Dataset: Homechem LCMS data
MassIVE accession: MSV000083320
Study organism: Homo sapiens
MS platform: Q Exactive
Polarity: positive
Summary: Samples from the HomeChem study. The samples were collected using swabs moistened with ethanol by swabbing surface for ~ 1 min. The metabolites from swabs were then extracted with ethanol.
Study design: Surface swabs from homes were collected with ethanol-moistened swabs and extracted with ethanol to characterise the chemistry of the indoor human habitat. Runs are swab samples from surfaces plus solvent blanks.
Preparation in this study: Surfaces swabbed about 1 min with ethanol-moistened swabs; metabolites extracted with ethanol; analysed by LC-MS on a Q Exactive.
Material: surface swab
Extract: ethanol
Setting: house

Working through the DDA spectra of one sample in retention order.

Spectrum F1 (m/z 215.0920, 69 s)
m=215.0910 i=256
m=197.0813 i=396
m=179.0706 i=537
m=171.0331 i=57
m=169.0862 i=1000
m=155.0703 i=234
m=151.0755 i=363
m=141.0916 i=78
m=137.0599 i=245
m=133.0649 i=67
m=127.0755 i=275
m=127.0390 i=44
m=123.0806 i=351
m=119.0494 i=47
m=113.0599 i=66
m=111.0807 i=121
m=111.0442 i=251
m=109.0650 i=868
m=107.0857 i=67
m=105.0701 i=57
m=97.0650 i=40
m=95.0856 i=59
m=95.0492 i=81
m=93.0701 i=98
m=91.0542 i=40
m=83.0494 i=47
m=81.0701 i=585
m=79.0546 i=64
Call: Likely formula C10H14O5 ([M+H]+, ion C10H15O5+). Estimated probability 0.86.
Peak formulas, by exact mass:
79.0546 = C6H7+
81.0701 = C6H9+
83.0494 = C5H7O+
91.0542 = C7H7+
93.0701 = C7H9+
95.0492 = C6H7O+
95.0856 = C7H11+
105.0701 = C8H9+
107.0857 = C8H11+
109.0650 = C7H9O+
111.0442 = C6H7O2+
111.0807 = C7H11O+
113.0599 = C6H9O2+
119.0494 = C8H7O+ (C2H8O4 lost)
127.0390 = C6H7O3+ (C4H8O2 lost)
127.0755 = C7H11O2+ (C3H4O3 lost)
133.0649 = C9H9O+ (CH6O4 lost)
137.0599 = C8H9O2+ (C2H6O3 lost)
141.0916 = C8H13O2+ (C2H2O3 lost)
151.0755 = C9H11O2+ (CH2O2 + H2O lost)
155.0703 = C8H11O3+ (C2H4O2 lost)
169.0862 = C9H13O3+ (CH2O2 lost)
179.0706 = C10H11O3+ (2 H2O lost)
197.0813 = C10H13O4+ (H2O lost)
215.0910 = C10H15O5+ (precursor)

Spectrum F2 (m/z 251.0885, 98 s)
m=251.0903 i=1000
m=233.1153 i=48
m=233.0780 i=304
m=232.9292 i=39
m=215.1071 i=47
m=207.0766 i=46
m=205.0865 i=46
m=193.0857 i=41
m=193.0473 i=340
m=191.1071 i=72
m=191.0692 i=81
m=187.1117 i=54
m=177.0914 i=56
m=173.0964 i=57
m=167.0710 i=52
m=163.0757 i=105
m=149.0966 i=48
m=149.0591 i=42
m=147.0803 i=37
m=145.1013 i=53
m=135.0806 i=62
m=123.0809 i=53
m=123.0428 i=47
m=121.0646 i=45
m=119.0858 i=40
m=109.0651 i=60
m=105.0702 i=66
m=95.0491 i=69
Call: The ion is C11H16NaO5+. Another ion of the same compound would help confirm this. Estimated probability 0.91.
Peak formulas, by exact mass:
95.0491 = C6H7O+
105.0702 = C8H9+
109.0651 = C7H9O+
119.0858 = C9H11+
121.0646 = C8H9O+
123.0428 = C5H8NaO2+
135.0806 = C9H11O+
147.0803 = C10H11O+
149.0591 = C9H9O2+
149.0966 = C10H13O+
163.0757 = C10H11O2+ (CH5NaO3 lost)
167.0710 = C9H11O3+ (C2H5NaO2 lost)
177.0914 = C11H13O2+ (H3NaO3 lost)
193.0473 = C8H10NaO4+ (C3H6O lost)
193.0857 = C11H13O3+ (H3NaO2 lost)
233.0780 = C11H14NaO4+ (H2O lost)
251.0903 = C11H16NaO5+ (precursor)

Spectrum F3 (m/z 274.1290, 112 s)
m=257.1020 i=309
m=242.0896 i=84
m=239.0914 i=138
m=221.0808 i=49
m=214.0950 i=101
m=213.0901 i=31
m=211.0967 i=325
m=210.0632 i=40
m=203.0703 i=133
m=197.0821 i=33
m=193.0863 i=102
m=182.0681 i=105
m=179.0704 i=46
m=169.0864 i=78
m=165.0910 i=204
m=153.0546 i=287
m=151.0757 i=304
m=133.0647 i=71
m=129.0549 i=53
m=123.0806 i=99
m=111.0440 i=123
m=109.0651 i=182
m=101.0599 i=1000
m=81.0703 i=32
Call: Likely formula C12H16O6 ([M+NH4]+, ion C12H20NO6+). Estimated probability 0.96.
Peak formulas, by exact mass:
101.0599 = C5H9O2+
109.0651 = C7H9O+
111.0440 = C6H7O2+
129.0549 = C6H9O3+
133.0647 = C9H9O+
151.0757 = C9H11O2+
153.0546 = C8H9O3+
165.0910 = C10H13O2+
169.0864 = C9H13O3+
179.0704 = C10H11O3+ (C2H9NO3 lost)
193.0863 = C11H13O3+ (CH7NO3 lost)
203.0703 = C12H11O3+ (H9NO3 lost)
211.0967 = C11H15O4+ (CH5NO2 lost)
221.0808 = C12H13O4+ (2 H2O + NH3 lost)
239.0914 = C12H15O5+ (H2O + NH3 lost)
257.1020 = C12H17O6+ (NH3 lost)

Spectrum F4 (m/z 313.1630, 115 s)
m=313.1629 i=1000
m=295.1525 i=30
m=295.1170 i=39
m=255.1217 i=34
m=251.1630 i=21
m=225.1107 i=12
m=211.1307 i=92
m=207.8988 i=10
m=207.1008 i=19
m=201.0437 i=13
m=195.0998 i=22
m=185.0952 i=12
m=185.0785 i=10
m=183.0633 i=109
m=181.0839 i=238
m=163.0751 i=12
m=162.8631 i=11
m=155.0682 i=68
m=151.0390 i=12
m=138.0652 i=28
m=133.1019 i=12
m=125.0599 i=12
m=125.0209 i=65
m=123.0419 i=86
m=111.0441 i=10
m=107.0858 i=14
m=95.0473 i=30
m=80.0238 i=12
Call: Likely formula C14H26O6 ([M+Na]+, ion C14H26NaO6+). Estimated probability 0.95.
Peak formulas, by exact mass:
95.0473 = C4H8NaO+
107.0858 = C8H11+
111.0441 = C6H7O2+
123.0419 = C5H8NaO2+
125.0209 = C4H6NaO3+
125.0599 = C7H9O2+
133.1019 = C10H13+
151.0390 = C8H7O3+
155.0682 = C6H12NaO3+
163.0751 = C10H11O2+
181.0839 = C8H14NaO3+
183.0633 = C7H12NaO4+
185.0785 = C7H14NaO4+
195.0998 = C9H16NaO3+
211.1307 = C10H20NaO3+
225.1107 = C10H18NaO4+ (C4H8O2 lost)
251.1630 = C13H24NaO3+ (CH2O3 lost)
255.1217 = C11H20NaO5+ (C3H6O lost)
295.1525 = C14H24NaO5+ (H2O lost)
313.1629 = C14H26NaO6+ (precursor)

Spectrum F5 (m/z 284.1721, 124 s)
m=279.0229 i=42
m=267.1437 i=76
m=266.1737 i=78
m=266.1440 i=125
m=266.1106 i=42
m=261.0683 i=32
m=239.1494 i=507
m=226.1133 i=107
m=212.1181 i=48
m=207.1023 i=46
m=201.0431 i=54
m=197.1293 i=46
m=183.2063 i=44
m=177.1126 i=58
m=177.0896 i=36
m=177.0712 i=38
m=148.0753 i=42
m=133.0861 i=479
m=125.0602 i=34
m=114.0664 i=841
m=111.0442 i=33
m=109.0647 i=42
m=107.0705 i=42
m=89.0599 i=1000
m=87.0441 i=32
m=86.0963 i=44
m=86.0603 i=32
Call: Likely formula C11H22O7 ([M+NH4]+, ion C11H26NO7+). Estimated probability 0.90.
Peak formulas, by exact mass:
89.0599 = C4H9O2+
107.0705 = C4H11O3+
109.0647 = C7H9O+
133.0861 = C6H13O3+
177.1126 = C8H17O4+
239.1494 = C10H23O6+ (CH3NO lost)
267.1437 = C11H23O7+ (NH3 lost)
Possible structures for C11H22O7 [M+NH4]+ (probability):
0.21 O=COCCOCCOCCOCCOCCO (in silico)
0.79 not listed

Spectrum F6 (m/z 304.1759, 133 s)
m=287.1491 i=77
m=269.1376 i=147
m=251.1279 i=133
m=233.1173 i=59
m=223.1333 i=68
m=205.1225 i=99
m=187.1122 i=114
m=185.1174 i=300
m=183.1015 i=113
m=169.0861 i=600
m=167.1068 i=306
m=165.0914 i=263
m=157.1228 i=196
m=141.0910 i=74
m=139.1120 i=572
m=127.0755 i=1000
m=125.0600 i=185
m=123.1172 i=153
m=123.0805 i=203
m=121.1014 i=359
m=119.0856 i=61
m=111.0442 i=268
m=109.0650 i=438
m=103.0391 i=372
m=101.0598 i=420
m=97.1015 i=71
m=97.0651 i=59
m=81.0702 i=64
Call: Likely formula C14H22O6 ([M+NH4]+, ion C14H26NO6+). Estimated probability 0.99.
Peak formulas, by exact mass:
81.0702 = C6H9+
97.0651 = C6H9O+
97.1015 = C7H13+
101.0598 = C5H9O2+
103.0391 = C4H7O3+
109.0650 = C7H9O+
111.0442 = C6H7O2+
119.0856 = C9H11+
121.1014 = C9H13+
123.1172 = C9H15+
125.0600 = C7H9O2+
127.0755 = C7H11O2+
139.1120 = C9H15O+
141.0910 = C8H13O2+
157.1228 = C9H17O2+
165.0914 = C10H13O2+
167.1068 = C10H15O2+
169.0861 = C9H13O3+
183.1015 = C10H15O3+
185.1174 = C10H17O3+
187.1122 = C13H15O+
205.1225 = C13H17O2+ (CH9NO4 lost)
223.1333 = C13H19O3+ (CH7NO3 lost)
233.1173 = C14H17O3+ (H9NO3 lost)
251.1279 = C14H19O4+ (2 H2O + NH3 lost)
287.1491 = C14H23O6+ (NH3 lost)

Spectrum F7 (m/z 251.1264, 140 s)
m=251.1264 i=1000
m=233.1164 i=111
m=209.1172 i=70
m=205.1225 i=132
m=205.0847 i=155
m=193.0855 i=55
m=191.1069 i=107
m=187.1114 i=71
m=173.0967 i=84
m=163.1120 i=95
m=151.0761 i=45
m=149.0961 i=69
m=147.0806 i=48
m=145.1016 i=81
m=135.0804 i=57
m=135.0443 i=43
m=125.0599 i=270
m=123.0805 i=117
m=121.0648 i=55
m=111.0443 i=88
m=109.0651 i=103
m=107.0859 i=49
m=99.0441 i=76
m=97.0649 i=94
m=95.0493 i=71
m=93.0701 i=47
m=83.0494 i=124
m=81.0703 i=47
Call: The ion is C12H20NaO4+. Another ion of the same compound would help confirm this. Estimated probability 0.93.
Peak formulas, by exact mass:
81.0703 = C6H9+
83.0494 = C5H7O+
93.0701 = C7H9+
95.0493 = C6H7O+
97.0649 = C6H9O+
99.0441 = C5H7O2+
107.0859 = C8H11+
109.0651 = C7H9O+
111.0443 = C6H7O2+
121.0648 = C8H9O+
125.0599 = C7H9O2+
135.0443 = C8H7O2+
135.0804 = C9H11O+
145.1016 = C11H13+
147.0806 = C10H11O+
149.0961 = C10H13O+
151.0761 = C9H11O2+
163.1120 = C11H15O+ (CH5NaO3 lost)
173.0967 = C12H13O+ (H7NaO3 lost)
191.1069 = C12H15O2+ (H5NaO2 lost)
205.0847 = C10H14NaO3+ (C2H6O lost)
209.1172 = C12H17O3+ (H3NaO lost)
251.1264 = C12H20NaO4+ (precursor)

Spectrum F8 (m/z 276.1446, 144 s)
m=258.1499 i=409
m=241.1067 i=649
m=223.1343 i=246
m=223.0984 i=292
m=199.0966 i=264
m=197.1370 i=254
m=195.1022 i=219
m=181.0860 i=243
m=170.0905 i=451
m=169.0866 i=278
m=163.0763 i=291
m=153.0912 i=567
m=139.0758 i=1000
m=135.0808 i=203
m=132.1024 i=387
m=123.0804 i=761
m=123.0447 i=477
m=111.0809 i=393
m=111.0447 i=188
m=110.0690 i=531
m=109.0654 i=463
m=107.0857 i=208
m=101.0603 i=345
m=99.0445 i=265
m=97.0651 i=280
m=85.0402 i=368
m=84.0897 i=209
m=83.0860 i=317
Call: The ion is C12H22NO6+. Estimated probability 0.93.
Peak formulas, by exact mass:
83.0860 = C6H11+
97.0651 = C6H9O+
99.0445 = C5H7O2+
101.0603 = C5H9O2+
107.0857 = C8H11+
109.0654 = C7H9O+
111.0447 = C6H7O2+
111.0809 = C7H11O+
123.0447 = C7H7O2+
135.0808 = C9H11O+
139.0758 = C8H11O2+
153.0912 = C9H13O2+
163.0763 = C10H11O2+
169.0866 = C9H13O3+
181.0860 = C10H13O3+ (C2H9NO3 lost)
195.1022 = C11H15O3+ (CH7NO3 lost)
199.0966 = C10H15O4+ (C2H7NO2 lost)
241.1067 = C12H17O5+ (H2O + NH3 lost)

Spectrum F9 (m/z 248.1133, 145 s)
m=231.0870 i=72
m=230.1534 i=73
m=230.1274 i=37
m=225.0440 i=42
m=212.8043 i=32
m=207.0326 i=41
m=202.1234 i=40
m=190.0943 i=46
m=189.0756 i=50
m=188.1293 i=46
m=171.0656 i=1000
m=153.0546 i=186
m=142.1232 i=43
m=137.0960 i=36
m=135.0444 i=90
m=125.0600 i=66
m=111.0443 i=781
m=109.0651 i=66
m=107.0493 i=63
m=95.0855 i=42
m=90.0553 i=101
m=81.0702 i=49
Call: Likely formula C10H14O6 ([M+NH4]+, ion C10H18NO6+). Estimated probability 0.91.
Peak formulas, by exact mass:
81.0702 = C6H9+
95.0855 = C7H11+
107.0493 = C7H7O+
109.0651 = C7H9O+
111.0443 = C6H7O2+
125.0600 = C7H9O2+
135.0444 = C8H7O2+
153.0546 = C8H9O3+ (C2H9NO3 lost)
171.0656 = C8H11O4+ (C2H7NO2 lost)
189.0756 = C8H13O5+ (C2H5NO lost)
231.0870 = C10H15O6+ (NH3 lost)

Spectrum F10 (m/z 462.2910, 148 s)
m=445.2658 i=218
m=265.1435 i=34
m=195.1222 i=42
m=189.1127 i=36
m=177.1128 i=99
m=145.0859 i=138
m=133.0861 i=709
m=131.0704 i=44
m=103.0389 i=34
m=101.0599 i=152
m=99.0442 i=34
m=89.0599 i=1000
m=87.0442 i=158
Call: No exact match. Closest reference: undecaethylene glycol, OCCOCCOCCOCCOCCOCCOCCOCCOCCOCCOCCO ([M+NH4]+ 520.3328), shifted by -58.0419 (-C3H6O). Likely C19H40O11, observed as [M+NH4]+. The scaffold is a hypothesis.
Peak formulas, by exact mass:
87.0442 = C4H7O2+
89.0599 = C4H9O2+
131.0704 = C6H11O3+
133.0861 = C6H13O3+
177.1128 = C8H17O4+
445.2658 = C19H41O11+ (NH3 lost)

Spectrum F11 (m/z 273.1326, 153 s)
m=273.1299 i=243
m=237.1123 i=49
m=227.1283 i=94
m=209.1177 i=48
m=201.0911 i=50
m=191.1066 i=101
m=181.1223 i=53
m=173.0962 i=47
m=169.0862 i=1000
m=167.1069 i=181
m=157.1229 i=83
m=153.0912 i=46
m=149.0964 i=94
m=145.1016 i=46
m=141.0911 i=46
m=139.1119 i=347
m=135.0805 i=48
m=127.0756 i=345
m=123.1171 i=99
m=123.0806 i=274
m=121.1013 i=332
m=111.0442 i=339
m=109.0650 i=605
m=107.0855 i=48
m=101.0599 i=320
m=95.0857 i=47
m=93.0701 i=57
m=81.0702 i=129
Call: Likely formula C13H20O6 ([M+H]+, ion C13H21O6+). Estimated probability 0.90.
Peak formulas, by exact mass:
81.0702 = C6H9+
93.0701 = C7H9+
95.0857 = C7H11+
101.0599 = C5H9O2+
107.0855 = C8H11+
109.0650 = C7H9O+
111.0442 = C6H7O2+
121.1013 = C9H13+
123.1171 = C9H15+
127.0756 = C7H11O2+
135.0805 = C9H11O+
139.1119 = C9H15O+
141.0911 = C8H13O2+
145.1016 = C11H13+
149.0964 = C10H13O+
153.0912 = C9H13O2+
157.1229 = C9H17O2+
167.1069 = C10H15O2+
169.0862 = C9H13O3+
173.0962 = C12H13O+
181.1223 = C11H17O2+ (C2H4O4 lost)
191.1066 = C12H15O2+ (CH6O4 lost)
201.0911 = C13H13O2+ (H8O4 lost)
209.1177 = C12H17O3+ (CH2O2 + H2O lost)
227.1283 = C12H19O4+ (CH2O2 lost)
237.1123 = C13H17O4+ (2 H2O lost)

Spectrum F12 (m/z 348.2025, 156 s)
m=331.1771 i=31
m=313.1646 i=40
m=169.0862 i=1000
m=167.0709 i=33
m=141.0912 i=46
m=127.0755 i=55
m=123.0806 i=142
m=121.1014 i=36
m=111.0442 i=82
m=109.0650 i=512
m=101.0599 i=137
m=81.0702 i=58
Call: Likely formula C16H26O7 ([M+NH4]+, ion C16H30NO7+). Estimated probability 0.96.
Peak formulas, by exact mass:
81.0702 = C6H9+
101.0599 = C5H9O2+
109.0650 = C7H9O+
111.0442 = C6H7O2+
127.0755 = C7H11O2+
141.0912 = C8H13O2+
169.0862 = C9H13O3+

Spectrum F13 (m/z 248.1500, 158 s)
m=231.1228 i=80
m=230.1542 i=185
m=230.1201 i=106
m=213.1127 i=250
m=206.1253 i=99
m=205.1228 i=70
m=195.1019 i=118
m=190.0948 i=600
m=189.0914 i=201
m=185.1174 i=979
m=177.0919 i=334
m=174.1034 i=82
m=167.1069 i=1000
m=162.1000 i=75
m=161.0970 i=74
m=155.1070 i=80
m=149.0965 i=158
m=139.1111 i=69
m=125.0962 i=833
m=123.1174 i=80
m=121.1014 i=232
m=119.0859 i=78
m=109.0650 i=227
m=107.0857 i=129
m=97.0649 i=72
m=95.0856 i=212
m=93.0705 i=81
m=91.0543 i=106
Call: Likely formula C11H18O5 ([M+NH4]+, ion C11H22NO5+). Estimated probability 0.91.
Peak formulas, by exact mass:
91.0543 = C7H7+
93.0705 = C7H9+
95.0856 = C7H11+
97.0649 = C6H9O+
107.0857 = C8H11+
109.0650 = C7H9O+
119.0859 = C9H11+
121.1014 = C9H13+
123.1174 = C9H15+
125.0962 = C8H13O+
139.1111 = C9H15O+
149.0965 = C10H13O+ (CH9NO4 lost)
155.1070 = C9H15O2+ (C2H7NO3 lost)
167.1069 = C10H15O2+ (CH7NO3 lost)
177.0919 = C11H13O2+ (H9NO3 lost)
185.1174 = C10H17O3+ (CH5NO2 lost)
195.1019 = C11H15O3+ (2 H2O + NH3 lost)
213.1127 = C11H17O4+ (H2O + NH3 lost)
231.1228 = C11H19O5+ (NH3 lost)

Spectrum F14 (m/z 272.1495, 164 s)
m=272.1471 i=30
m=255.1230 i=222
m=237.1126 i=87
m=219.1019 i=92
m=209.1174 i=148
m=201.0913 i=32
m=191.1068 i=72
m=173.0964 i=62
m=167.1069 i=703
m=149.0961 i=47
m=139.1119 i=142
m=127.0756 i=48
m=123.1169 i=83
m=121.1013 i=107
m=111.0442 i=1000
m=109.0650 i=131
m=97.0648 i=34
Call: Likely formula C13H18O5 ([M+NH4]+, ion C13H22NO5+). Estimated probability 0.98.
Peak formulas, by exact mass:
109.0650 = C7H9O+
111.0442 = C6H7O2+
121.1013 = C9H13+
123.1169 = C9H15+
127.0756 = C7H11O2+
139.1119 = C9H15O+
149.0961 = C10H13O+
167.1069 = C10H15O2+
173.0964 = C12H13O+ (CH9NO4 lost)
191.1068 = C12H15O2+ (CH7NO3 lost)
209.1174 = C12H17O3+ (CH5NO2 lost)
219.1019 = C13H15O3+ (2 H2O + NH3 lost)
237.1126 = C13H17O4+ (H2O + NH3 lost)
255.1230 = C13H19O5+ (NH3 lost)
272.1471 = C13H22NO5+ (precursor)

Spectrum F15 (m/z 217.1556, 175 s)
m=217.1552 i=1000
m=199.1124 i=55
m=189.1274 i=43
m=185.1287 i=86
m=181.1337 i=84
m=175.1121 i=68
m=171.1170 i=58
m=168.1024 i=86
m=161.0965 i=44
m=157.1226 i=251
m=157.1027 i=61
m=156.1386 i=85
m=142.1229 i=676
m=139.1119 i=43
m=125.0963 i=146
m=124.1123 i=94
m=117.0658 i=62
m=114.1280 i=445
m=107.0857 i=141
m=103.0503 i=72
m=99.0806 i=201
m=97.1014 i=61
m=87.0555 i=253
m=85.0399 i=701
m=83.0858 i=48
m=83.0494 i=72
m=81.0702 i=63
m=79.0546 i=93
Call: Likely formula C10H20N2O3 ([M+H]+, ion C10H21N2O3+). Estimated probability 0.85.
Peak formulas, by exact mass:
79.0546 = C6H7+
81.0702 = C6H9+
83.0494 = C5H7O+
83.0858 = C6H11+
85.0399 = C3H5N2O+
87.0555 = C3H7N2O+
97.1014 = C7H13+
99.0806 = C6H11O+
103.0503 = C3H7N2O2+
107.0857 = C8H11+
114.1280 = C7H16N+
117.0658 = C4H9N2O2+
124.1123 = C8H14N+ (C2H7NO3 lost)
125.0963 = C8H13O+ (C2H8N2O2 lost)
139.1119 = C9H15O+ (CH6N2O2 lost)
142.1229 = C8H16NO+ (C2H5NO2 lost)
156.1386 = C9H18NO+ (CH3NO2 lost)
157.1226 = C9H17O2+ (CH4N2O lost)
168.1024 = C9H14NO2+ (CH7NO lost)
181.1337 = C10H17N2O+ (2 H2O lost)
185.1287 = C9H17N2O2+ (CH4O lost)
217.1552 = C10H21N2O3+ (precursor)

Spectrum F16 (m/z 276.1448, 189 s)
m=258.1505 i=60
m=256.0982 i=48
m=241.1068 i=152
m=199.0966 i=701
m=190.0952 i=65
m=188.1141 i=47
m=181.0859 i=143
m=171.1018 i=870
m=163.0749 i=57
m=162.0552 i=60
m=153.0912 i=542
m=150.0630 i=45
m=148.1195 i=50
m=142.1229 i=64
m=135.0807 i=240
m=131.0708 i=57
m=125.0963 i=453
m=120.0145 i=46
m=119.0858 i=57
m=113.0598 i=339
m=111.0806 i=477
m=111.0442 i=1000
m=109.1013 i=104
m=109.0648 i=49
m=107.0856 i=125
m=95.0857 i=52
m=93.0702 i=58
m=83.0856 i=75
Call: Likely formula C12H18O6 ([M+NH4]+, ion C12H22NO6+). Estimated probability 0.96.
Peak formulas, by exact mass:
83.0856 = C6H11+
93.0702 = C7H9+
95.0857 = C7H11+
107.0856 = C8H11+
109.0648 = C7H9O+
109.1013 = C8H13+
111.0442 = C6H7O2+
111.0806 = C7H11O+
113.0598 = C6H9O2+
119.0858 = C9H11+
125.0963 = C8H13O+
131.0708 = C6H11O3+
135.0807 = C9H11O+
153.0912 = C9H13O2+
162.0552 = C9H8NO2+
163.0749 = C10H11O2+
171.1018 = C9H15O3+
181.0859 = C10H13O3+ (C2H9NO3 lost)
199.0966 = C10H15O4+ (C2H7NO2 lost)
241.1068 = C12H17O5+ (H2O + NH3 lost)

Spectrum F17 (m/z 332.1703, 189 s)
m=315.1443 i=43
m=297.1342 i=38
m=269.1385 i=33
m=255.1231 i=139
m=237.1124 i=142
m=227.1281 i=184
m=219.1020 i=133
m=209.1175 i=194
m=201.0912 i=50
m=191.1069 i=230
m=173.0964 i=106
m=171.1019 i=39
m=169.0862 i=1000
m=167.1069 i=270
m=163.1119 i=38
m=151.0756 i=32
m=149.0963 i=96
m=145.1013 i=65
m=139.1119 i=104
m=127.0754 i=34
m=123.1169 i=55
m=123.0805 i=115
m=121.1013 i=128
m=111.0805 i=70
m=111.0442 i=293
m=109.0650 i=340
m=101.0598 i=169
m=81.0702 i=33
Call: Likely formula C15H22O7 ([M+NH4]+, ion C15H26NO7+). Estimated probability 0.94.
Peak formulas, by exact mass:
101.0598 = C5H9O2+
109.0650 = C7H9O+
111.0442 = C6H7O2+
111.0805 = C7H11O+
121.1013 = C9H13+
123.1169 = C9H15+
139.1119 = C9H15O+
145.1013 = C11H13+
149.0963 = C10H13O+
167.1069 = C10H15O2+
169.0862 = C9H13O3+
173.0964 = C12H13O+
191.1069 = C12H15O2+
201.0912 = C13H13O2+
209.1175 = C12H17O3+
219.1020 = C13H15O3+
227.1281 = C12H19O4+
237.1124 = C13H17O4+ (C2H9NO3 lost)
255.1231 = C13H19O5+ (C2H7NO2 lost)
315.1443 = C15H23O7+ (NH3 lost)

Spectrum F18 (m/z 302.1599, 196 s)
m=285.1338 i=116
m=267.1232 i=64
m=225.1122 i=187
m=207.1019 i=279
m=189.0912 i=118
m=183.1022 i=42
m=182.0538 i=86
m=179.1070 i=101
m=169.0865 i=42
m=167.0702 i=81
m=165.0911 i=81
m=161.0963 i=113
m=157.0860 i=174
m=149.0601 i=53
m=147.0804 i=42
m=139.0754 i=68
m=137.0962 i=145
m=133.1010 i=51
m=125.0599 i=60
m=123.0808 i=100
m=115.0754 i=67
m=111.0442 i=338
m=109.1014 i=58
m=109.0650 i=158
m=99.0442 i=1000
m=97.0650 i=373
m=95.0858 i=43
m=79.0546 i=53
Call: Likely formula C14H20O6 ([M+NH4]+, ion C14H24NO6+). Estimated probability 0.96.
Peak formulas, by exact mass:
79.0546 = C6H7+
95.0858 = C7H11+
97.0650 = C6H9O+
99.0442 = C5H7O2+
109.0650 = C7H9O+
109.1014 = C8H13+
111.0442 = C6H7O2+
115.0754 = C6H11O2+
125.0599 = C7H9O2+
133.1010 = C10H13+
137.0962 = C9H13O+
139.0754 = C8H11O2+
147.0804 = C10H11O+
149.0601 = C9H9O2+
157.0860 = C8H13O3+
161.0963 = C11H13O+
165.0911 = C10H13O2+
167.0702 = C9H11O3+
169.0865 = C9H13O3+
179.1070 = C11H15O2+
183.1022 = C10H15O3+
189.0912 = C12H13O2+
207.1019 = C12H15O3+ (C2H9NO3 lost)
225.1122 = C12H17O4+ (C2H7NO2 lost)
267.1232 = C14H19O5+ (H2O + NH3 lost)
285.1338 = C14H21O6+ (NH3 lost)

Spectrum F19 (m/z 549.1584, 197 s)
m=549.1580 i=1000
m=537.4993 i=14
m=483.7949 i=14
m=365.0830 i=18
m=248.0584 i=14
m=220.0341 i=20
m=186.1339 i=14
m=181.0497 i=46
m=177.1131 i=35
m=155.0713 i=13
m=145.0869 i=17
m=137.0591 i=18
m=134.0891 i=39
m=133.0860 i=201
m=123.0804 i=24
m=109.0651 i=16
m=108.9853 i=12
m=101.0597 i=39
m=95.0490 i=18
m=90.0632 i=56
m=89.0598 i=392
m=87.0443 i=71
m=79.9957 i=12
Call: Likely formula C24H30O13 ([M+Na]+, ion C24H30NaO13+). Class: Tannins. Estimated probability 0.90.
Peak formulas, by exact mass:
87.0443 = C4H7O2+
89.0598 = C4H9O2+
95.0490 = C6H7O+
101.0597 = C5H9O2+
133.0860 = C6H13O3+
137.0591 = C8H9O2+
145.0869 = C7H13O3+
177.1131 = C8H17O4+
181.0497 = C9H9O4+
549.1580 = C24H30NaO13+ (precursor)
Possible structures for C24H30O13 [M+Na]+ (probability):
0.17 COc1cc(C(=O)OCC2OC(Oc3c(OC)cc(CO)cc3OC)C(O)C(O)C2O)cc(OC)c1O (in silico)
0.05 COc1cc(C(=O)OCC2OC(Oc3cc(OC)c(OC)c(OC)c3)C(O)C(O)C2O)cc(OC)c1O
0.78 not listed

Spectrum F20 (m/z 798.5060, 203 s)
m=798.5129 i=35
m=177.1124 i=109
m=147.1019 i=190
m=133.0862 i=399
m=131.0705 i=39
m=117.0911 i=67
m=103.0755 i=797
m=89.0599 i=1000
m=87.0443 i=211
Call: Likely formula C35H72O18 ([M+NH4]+, ion C35H76NO18+). Class: Organooxygen compounds. Estimated probability 0.93.
Peak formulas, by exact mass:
87.0443 = C4H7O2+
89.0599 = C4H9O2+
103.0755 = C5H11O2+
117.0911 = C6H13O2+
133.0862 = C6H13O3+
147.1019 = C7H15O3+
177.1124 = C8H17O4+
798.5129 = C35H76NO18+ (precursor)
Possible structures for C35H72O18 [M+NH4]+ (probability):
0.45 COCCOCCOCCOCCOCCOCCOCCOCCOCCOCCOCCOCCOCCOCCOCCOCCOCCO
0.04 COCCOCCOCCOCCOCC(COCCOCCOCCOCCOC)(COCCOCCOCCOCCOC)COCC(O)CO
0.51 not listed
